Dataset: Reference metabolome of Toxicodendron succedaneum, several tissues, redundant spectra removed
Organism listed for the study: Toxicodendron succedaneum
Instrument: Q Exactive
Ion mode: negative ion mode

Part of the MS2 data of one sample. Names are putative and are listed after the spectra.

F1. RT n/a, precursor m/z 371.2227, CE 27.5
Peak: 108.022 / 5
Peak: 109.066 / 7 C7H9O-
Peak: 122.037 / 29 C7H6O2-•
Peak: 135.045 / 17 C8H7O2-
Peak: 136.017 / 9
Peak: 259.170 / 5 C17H23O2- (C6H8O2 lost)
Peak: 351.196 / 5
Peak: 353.212 / 100 C23H29O3- (H2O lost)
Peak: 354.216 / 18
Peak: 371.222 / 9 precursor
F2. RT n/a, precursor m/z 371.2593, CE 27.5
Peak: 122.037 / 41 C7H6O2-•
Peak: 135.045 / 31 C8H7O2-
Peak: 136.017 / 10 C7H4O3-•
Peak: 149.061 / 5 C9H9O2-
Peak: 263.165 / 8 C16H23O3- (C8H12 lost)
Peak: 339.233 / 100 C23H31O2- (CH4O lost)
Peak: 340.236 / 17
Peak: 371.259 / 56 precursor
F3. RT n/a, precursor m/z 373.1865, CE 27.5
Peak: 59.014 / 100 C2H3O2-
Peak: 71.014 / 8 C3H3O2-
Peak: 101.024 / 7 C4H5O3-
Peak: 331.176 / 9 C16H27O7- (C2H2O lost)
Peak: 373.186 / 7 precursor
F4. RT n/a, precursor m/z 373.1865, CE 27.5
Peak: 59.014 / 100 C2H3O2-
Peak: 71.014 / 21 C3H3O2-
Peak: 73.029 / 6 C3H5O2-
Peak: 85.030 / 8 C4H5O2-
Peak: 89.024 / 9 C3H5O3-
Peak: 101.024 / 14 C4H5O3-
Peak: 113.025 / 8 C5H5O3-
Peak: 161.045 / 8 C6H9O5-
Peak: 331.176 / 6 C16H27O7- (C2H2O lost)
F5. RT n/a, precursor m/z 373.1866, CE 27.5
Peak: 59.014 / 100 C2H3O2-
Peak: 71.014 / 7 C3H3O2-
Peak: 101.024 / 6 C4H5O3-
Peak: 113.024 / 4 C5H5O3-
F6. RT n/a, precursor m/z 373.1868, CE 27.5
Peak: 59.014 / 100 C2H3O2-
Peak: 71.014 / 13 C3H3O2-
Peak: 73.030 / 5 C3H5O2-
Peak: 85.030 / 5 C4H5O2-
Peak: 89.024 / 5 C3H5O3-
Peak: 101.024 / 9 C4H5O3-
Peak: 113.024 / 4 C5H5O3-
Peak: 161.046 / 6 C6H9O5-
Peak: 221.066 / 6 C8H13O7- (C10H16O lost)
F7. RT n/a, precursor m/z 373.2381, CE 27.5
Peak: 108.022 / 7
Peak: 122.037 / 21 C7H6O2-•
Peak: 135.045 / 12 C8H7O2-
Peak: 136.017 / 5
Peak: 355.228 / 100 C23H31O3- (H2O lost)
Peak: 356.231 / 17
Peak: 373.238 / 5 precursor
F8. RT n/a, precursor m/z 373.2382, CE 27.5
Peak: 69.991 / 6
Peak: 108.022 / 14 C6H4O2-•
Peak: 109.066 / 9 C7H9O-
Peak: 111.082 / 9 C7H11O-
Peak: 122.037 / 83 C7H6O2-•
Peak: 124.017 / 6
Peak: 135.045 / 42 C8H7O2-
Peak: 136.017 / 18 C7H4O3-•
Peak: 149.061 / 8 C9H9O2-
Peak: 205.123 / 4 C13H17O2- (C10H16O2 lost)
Peak: 233.154 / 17 C15H21O2- (C8H12O2 lost)
Peak: 247.171 / 8 C16H23O2- (C7H10O2 lost)
Peak: 259.170 / 5 C17H23O2- (C6H10O2 lost)
Peak: 261.149 / 73 C16H21O3- (C7H12O lost)
Peak: 262.156 / 29
Peak: 263.165 / 71 C16H23O3- (C7H10O lost)
Peak: 264.169 / 7
Peak: 275.165 / 19 C17H23O3- (C6H10O lost)
Peak: 277.181 / 12 C17H25O3- (C6H8O lost)
Peak: 287.202 / 13 C19H27O2- (C4H6O2 lost)
Peak: 315.196 / 6 C20H27O3- (C3H6O lost)
Peak: 327.233 / 12 C22H31O2- (CH2O2 lost)
Peak: 329.212 / 24 C21H29O3- (C2H4O lost)
Peak: 355.228 / 100 C23H31O3- (H2O lost)
Peak: 356.231 / 20
Peak: 373.238 / 83 precursor
F9. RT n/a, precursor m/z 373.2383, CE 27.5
Peak: 108.022 / 7
Peak: 122.037 / 24 C7H6O2-•
Peak: 135.045 / 16 C8H7O2-
Peak: 136.017 / 7
Peak: 261.150 / 7 C16H21O3- (C7H12O lost)
Peak: 327.232 / 4
Peak: 355.228 / 100 C23H31O3- (H2O lost)
Peak: 356.231 / 17
Peak: 373.238 / 22 precursor
F10. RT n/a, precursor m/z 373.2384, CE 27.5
Peak: 122.037 / 24 C7H6O2-•
Peak: 135.045 / 11 C8H7O2-
Peak: 136.017 / 5
Peak: 329.248 / 100 C22H33O2- (CO2 lost)
Peak: 330.252 / 16
Peak: 355.227 / 4 C23H31O3- (H2O lost)
Peak: 373.238 / 6 precursor
F11. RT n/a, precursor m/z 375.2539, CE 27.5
Peak: 81.035 / 11 C5H5O-
Peak: 122.037 / 25 C7H6O2-•
Peak: 124.017 / 2
Peak: 135.045 / 21 C8H7O2-
Peak: 136.016 / 6 C7H4O3-•
Peak: 149.061 / 3 C9H9O2-
Peak: 177.092 / 4 C11H13O2- (C12H22O2 lost)
Peak: 205.123 / 2 C13H17O2- (C10H18O2 lost)
Peak: 219.139 / 4 C14H19O2- (C9H16O2 lost)
Peak: 274.194 / 4
Peak: 275.201 / 46 C18H27O2- (C5H8O2 lost)
Peak: 276.205 / 7
Peak: 331.228 / 3 C21H31O3- (C2H4O lost)
Peak: 357.243 / 6 C23H33O3- (H2O lost)
Peak: 375.254 / 100 precursor
F12. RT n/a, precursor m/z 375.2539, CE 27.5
Peak: 81.035 / 12 C5H5O-
Peak: 99.045 / 2 C5H7O2-
Peak: 122.037 / 25 C7H6O2-•
Peak: 124.017 / 2
Peak: 135.045 / 22 C8H7O2-
Peak: 136.017 / 6 C7H4O3-•
Peak: 149.061 / 3 C9H9O2-
Peak: 177.092 / 5 C11H13O2- (C12H22O2 lost)
Peak: 191.108 / 2 C12H15O2- (C11H20O2 lost)
Peak: 205.123 / 2 C13H17O2- (C10H18O2 lost)
Peak: 219.139 / 5 C14H19O2- (C9H16O2 lost)
Peak: 274.194 / 4
Peak: 275.201 / 50 C18H27O2- (C5H8O2 lost)
Peak: 276.205 / 6
Peak: 331.227 / 3
Peak: 357.244 / 6 C23H33O3- (H2O lost)
Peak: 375.254 / 100 precursor
F13. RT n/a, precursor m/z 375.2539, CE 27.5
Peak: 108.022 / 5
Peak: 122.037 / 17 C7H6O2-•
Peak: 135.045 / 9 C8H7O2-
Peak: 136.017 / 3
Peak: 303.233 / 4 C20H31O2- (C3H4O2 lost)
Peak: 315.234 / 5 C21H31O2- (C2H4O2 lost)
Peak: 329.248 / 7 C22H33O2- (CH2O2 lost)
Peak: 331.264 / 6 C22H35O2- (CO2 lost)
Peak: 357.243 / 73 C23H33O3- (H2O lost)
Peak: 358.246 / 12
Peak: 375.254 / 100 precursor
F14. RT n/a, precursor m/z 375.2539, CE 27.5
Peak: 108.022 / 7
Peak: 122.037 / 40 C7H6O2-•
Peak: 124.017 / 16 C6H4O3-•
Peak: 135.045 / 27 C8H7O2-
Peak: 136.017 / 10 C7H4O3-•
Peak: 259.170 / 7 C17H23O2- (C6H12O2 lost)
Peak: 275.165 / 5 C17H23O3- (C6H12O lost)
Peak: 287.164 / 5
Peak: 357.243 / 100 C23H33O3- (H2O lost)
Peak: 358.247 / 13
Peak: 375.254 / 51 precursor
F15. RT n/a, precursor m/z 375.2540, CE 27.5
Peak: 81.035 / 14 C5H5O-
Peak: 99.045 / 3 C5H7O2-
Peak: 122.037 / 26 C7H6O2-•
Peak: 124.017 / 2
Peak: 135.045 / 18 C8H7O2-
Peak: 136.017 / 7 C7H4O3-•
Peak: 177.092 / 4 C11H13O2- (C12H22O2 lost)
Peak: 219.138 / 4
Peak: 274.194 / 3
Peak: 275.201 / 58 C18H27O2- (C5H8O2 lost)
Peak: 276.205 / 6
Peak: 331.229 / 4 C21H31O3- (C2H4O lost)
Peak: 357.244 / 10 C23H33O3- (H2O lost)
Peak: 375.254 / 100 precursor
F16. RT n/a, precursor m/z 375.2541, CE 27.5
Peak: 108.022 / 12 C6H4O2-•
Peak: 122.037 / 51 C7H6O2-•
Peak: 124.017 / 5 C6H4O3-•
Peak: 135.045 / 27 C8H7O2-
Peak: 136.017 / 10 C7H4O3-•
Peak: 149.061 / 4 C9H9O2-
Peak: 177.093 / 2 C11H13O2- (C12H22O2 lost)
Peak: 191.108 / 3 C12H15O2- (C11H20O2 lost)
Peak: 233.155 / 10 C15H21O2- (C8H14O2 lost)
Peak: 245.154 / 4 C16H21O2- (C7H14O2 lost)
Peak: 247.170 / 6 C16H23O2- (C7H12O2 lost)
Peak: 257.155 / 2 C17H21O2- (C6H14O2 lost)
Peak: 261.150 / 19 C16H21O3- (C7H14O lost)
Peak: 262.157 / 5
Peak: 263.165 / 9 C16H23O3- (C7H12O lost)
Peak: 275.165 / 28 C17H23O3- (C6H12O lost)
Peak: 276.168 / 5
Peak: 289.181 / 3 C18H25O3- (C5H10O lost)
Peak: 289.215 / 2
Peak: 291.196 / 4 C18H27O3- (C5H8O lost)
Peak: 303.197 / 5 C19H27O3- (C4H8O lost)
Peak: 317.213 / 5 C20H29O3- (C3H6O lost)
Peak: 331.226 / 2
Peak: 339.234 / 3 C23H31O2- (2 H2O lost)
Peak: 357.244 / 43 C23H33O3- (H2O lost)
Peak: 358.248 / 8
Peak: 375.254 / 100 precursor
F17. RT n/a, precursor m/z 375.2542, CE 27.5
Peak: 83.050 / 2 C5H7O-
Peak: 108.022 / 9 C6H4O2-•
Peak: 122.037 / 41 C7H6O2-•
Peak: 124.017 / 4
Peak: 135.045 / 19 C8H7O2-
Peak: 136.017 / 8 C7H4O3-•
Peak: 149.061 / 3 C9H9O2-
Peak: 191.108 / 2 C12H15O2- (C11H20O2 lost)
Peak: 219.138 / 2
Peak: 233.155 / 7 C15H21O2- (C8H14O2 lost)
Peak: 235.134 / 2 C14H19O3- (C9H16O lost)
Peak: 245.155 / 5 C16H21O2- (C7H14O2 lost)
Peak: 247.171 / 7 C16H23O2- (C7H12O2 lost)
Peak: 261.149 / 8 C16H21O3- (C7H14O lost)
Peak: 262.156 / 2
Peak: 263.165 / 6 C16H23O3- (C7H12O lost)
Peak: 275.165 / 17 C17H23O3- (C6H12O lost)
Peak: 276.170 / 3
Peak: 289.218 / 3 C19H29O2- (C4H6O2 lost)
Peak: 291.196 / 9 C18H27O3- (C5H8O lost)
Peak: 305.212 / 4 C19H29O3- (C4H6O lost)
Peak: 317.211 / 5
Peak: 329.250 / 2 C22H33O2- (CH2O2 lost)
Peak: 331.229 / 5 C21H31O3- (C2H4O lost)
Peak: 339.232 / 2
Peak: 357.243 / 31 C23H33O3- (H2O lost)
Peak: 358.247 / 4
Peak: 375.254 / 100 precursor
F18. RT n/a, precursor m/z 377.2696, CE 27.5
Peak: 61.988 / 10
Peak: 99.926 / 5
Peak: 108.022 / 7
Peak: 122.037 / 29 C7H6O2-•
Peak: 124.017 / 15 C6H4O3-•
Peak: 135.045 / 22 C8H7O2-
Peak: 136.017 / 6
Peak: 219.139 / 4 C14H19O2- (C9H18O2 lost)
Peak: 275.201 / 4
Peak: 277.180 / 4
Peak: 303.197 / 5 C19H27O3- (C4H10O lost)
Peak: 359.259 / 100 C23H35O3- (H2O lost)
Peak: 360.262 / 19
Peak: 377.270 / 33 precursor
F19. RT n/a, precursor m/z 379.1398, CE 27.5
Peak: 59.014 / 4 C2H3O2-
Peak: 67.019 / 3 C4H3O-
Peak: 71.014 / 4 C3H3O2-
Peak: 72.993 / 3 C2HO3-
Peak: 83.014 / 4 C4H3O2-
Peak: 95.014 / 3 C5H3O2-
Peak: 110.001 / 3
Peak: 111.009 / 20 C5H3O3-
Peak: 123.009 / 13
Peak: 124.017 / 14 C6H4O3-•
Peak: 125.025 / 9 C6H5O3-
Peak: 127.004 / 7 C5H3O4-
Peak: 136.988 / 14
Peak: 139.004 / 21
Peak: 140.012 / 31 C6H4O4-•
Peak: 151.004 / 9
Peak: 162.033 / 4
Peak: 166.999 / 8
Peak: 168.006 / 58 C7H4O5-•
Peak: 169.012 / 4
Peak: 209.118 / 26 C12H17O3- (C7H6O5 lost)
Peak: 227.129 / 10 C12H19O4- (C7H4O4 lost)
Peak: 299.129 / 5 C18H19O4- (CH4O4 lost)
Peak: 317.139 / 11 C18H21O5- (CH2O3 lost)
Peak: 335.113 / 10 C17H19O7- (C2H4O lost)
Peak: 335.151 / 3 C18H23O6- (CO2 lost)
Peak: 361.130 / 3 C19H21O7- (H2O lost)
Peak: 379.140 / 100 precursor
F20. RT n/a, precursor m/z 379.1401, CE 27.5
Peak: 59.014 / 2 C2H3O2-
Peak: 69.035 / 2 C4H5O-
Peak: 73.029 / 4 C3H5O2-
Peak: 85.030 / 1 C4H5O2-
Peak: 93.035 / 2 C6H5O-
Peak: 119.050 / 4 C8H7O-
Peak: 135.082 / 2 C9H11O-
Peak: 137.097 / 2 C9H13O-
Peak: 145.066 / 2 C10H9O-
Peak: 157.066 / 1 C11H9O-
Peak: 159.081 / 3 C11H11O-
Peak: 161.097 / 9 C11H13O-
Peak: 183.029 / 1 C8H7O5- (C11H16O3 lost)
Peak: 185.034 / 1
Peak: 187.076 / 1 C12H11O2- (C7H12O6 lost)
Peak: 188.048 / 1 C11H8O3-•
Peak: 189.056 / 2 C11H9O3- (C8H14O5 lost)
Peak: 203.145 / 1 C14H19O- (C5H4O7 lost)
Peak: 216.042 / 2 C12H8O4-•
Peak: 217.051 / 6 C12H9O4- (C7H14O4 lost)
Peak: 229.124 / 1 C15H17O2- (C4H6O6 lost)
Peak: 229.159 / 4 C16H21O- (C3H2O7 lost)
Peak: 247.133 / 2
Peak: 255.139 / 3 C17H19O2- (C2H4O6 lost)
Peak: 273.149 / 3 C17H21O3- (C2H2O5 lost)
Peak: 335.150 / 1 C18H23O6- (CO2 lost)
Peak: 361.126 / 1
Peak: 379.140 / 100 precursor
F21. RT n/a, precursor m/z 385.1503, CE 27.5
Peak: 59.014 / 30 C2H3O2-
Peak: 69.035 / 18 C4H5O-
Peak: 71.014 / 14 C3H3O2-
Peak: 85.030 / 6 C4H5O2-
Peak: 89.024 / 9 C3H5O3-
Peak: 101.024 / 9 C4H5O3-
Peak: 113.025 / 11 C5H5O3-
Peak: 135.118 / 15 C10H15-
Peak: 161.097 / 20 C11H13O-
Peak: 179.108 / 100 C11H15O2-
Peak: 180.111 / 8
Peak: 185.009 / 11 C7H5O6-
Peak: 203.108 / 18 C13H15O2- (C5H10O7 lost)
Peak: 223.098 / 59 C12H15O4- (C6H10O5 lost)
Peak: 224.101 / 5
Peak: 265.108 / 5 C14H17O5- (C4H8O4 lost)
Peak: 385.150 / 5 precursor
F22. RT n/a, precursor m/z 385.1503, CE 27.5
Peak: 57.034 / 4 C3H5O-
Peak: 59.014 / 52 C2H3O2-
Peak: 71.014 / 31 C3H3O2-
Peak: 73.030 / 5 C3H5O2-
Peak: 85.029 / 9 C4H5O2-
Peak: 89.024 / 31 C3H5O3-
Peak: 101.024 / 15 C4H5O3-
Peak: 108.022 / 6
Peak: 113.025 / 15 C5H5O3-
Peak: 119.035 / 12 C4H7O4-
Peak: 135.118 / 17 C10H15-
Peak: 161.046 / 4 C6H9O5-
Peak: 161.097 / 25 C11H13O-
Peak: 165.092 / 12 C10H13O2-
Peak: 179.108 / 100 C11H15O2-
Peak: 180.111 / 6
Peak: 203.107 / 10 C13H15O2- (C5H10O7 lost)
Peak: 205.124 / 4 C13H17O2- (C5H8O7 lost)
Peak: 223.098 / 56 C12H15O4- (C6H10O5 lost)
Peak: 265.108 / 4

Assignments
F1 (371.2227): Ion formula C23H31O4-; adduct and structure open.
F2 (371.2593): C24H35O3-; most likely C24H36O3 as [M-H]-. No structure assigned.
F3 (373.1865): C18H29O8-; most likely C18H30O8 as [M-H]-. No structure assigned.
F4 (373.1865): C18H29O8-; most likely C18H30O8 as [M-H]-. No structure assigned.
F5 (373.1866): C18H29O8-; most likely C18H30O8 as [M-H]-. No structure assigned.
F6 (373.1868): C18H29O8-; most likely C18H30O8 as [M-H]-. No structure assigned.
F7 (373.2381): Ion formula C23H33O4-; adduct and structure open.
F8 (373.2382): Ion formula C23H33O4-; adduct and structure open.
F9 (373.2383): Ion formula C23H33O4-; adduct and structure open.
F10 (373.2384): Ion formula C23H33O4-; adduct and structure open.
F11 (375.2539): Ion formula C23H35O4-; adduct and structure open.
F12 (375.2539): Ion formula C23H35O4-; adduct and structure open.
F13 (375.2539): Ion formula C23H35O4-; adduct and structure open.
F14 (375.2539): Ion formula C23H35O4-; adduct and structure open.
F15 (375.2540): Ion formula C23H35O4-; adduct and structure open.
F16 (375.2541): Ion formula C23H35O4-; adduct and structure open.
F17 (375.2542): Ion formula C23H35O4-; adduct and structure open.
F18 (377.2696): Ion formula C23H37O4-; adduct and structure open.
F19 (379.1398): C19H23O8-; most likely C19H24O8 as [M-H]-. No structure assigned.
F20 (379.1401): C19H23O8-; most likely C19H24O8 as [M-H]-. No structure assigned.
Ranked candidates for C19H24O8 [M-H]-: Gibberellin A86, C=C1C(O)C23CC1(O)C(O)CC2C12CCC(O)C(C)(C(=O)O1)C2C3C(=O)O 28% | Gibberellin A75, C=C1C(O)C23CC1(O)CCC2C12CC(O)C(O)C(C)(C(=O)O1)C2C3C(=O)O 12% | CC1(C(=O)O)CCCC2(C=O)C1C(C(=O)O)C13CC(O)(CCC21)C(=O)C3O 5% | C=C1CC23CC1(O)C(O)CC2C12OC(=O)C(C)(C(O)CC1O)C2C3C(=O)O (in silico) 3% | not listed 52%
F21 (385.1503): C18H25O9-; most likely C18H26O9 as [M-H]-. No structure assigned.
F22 (385.1503): C18H25O9-; most likely C18H26O9 as [M-H]-. No structure assigned.
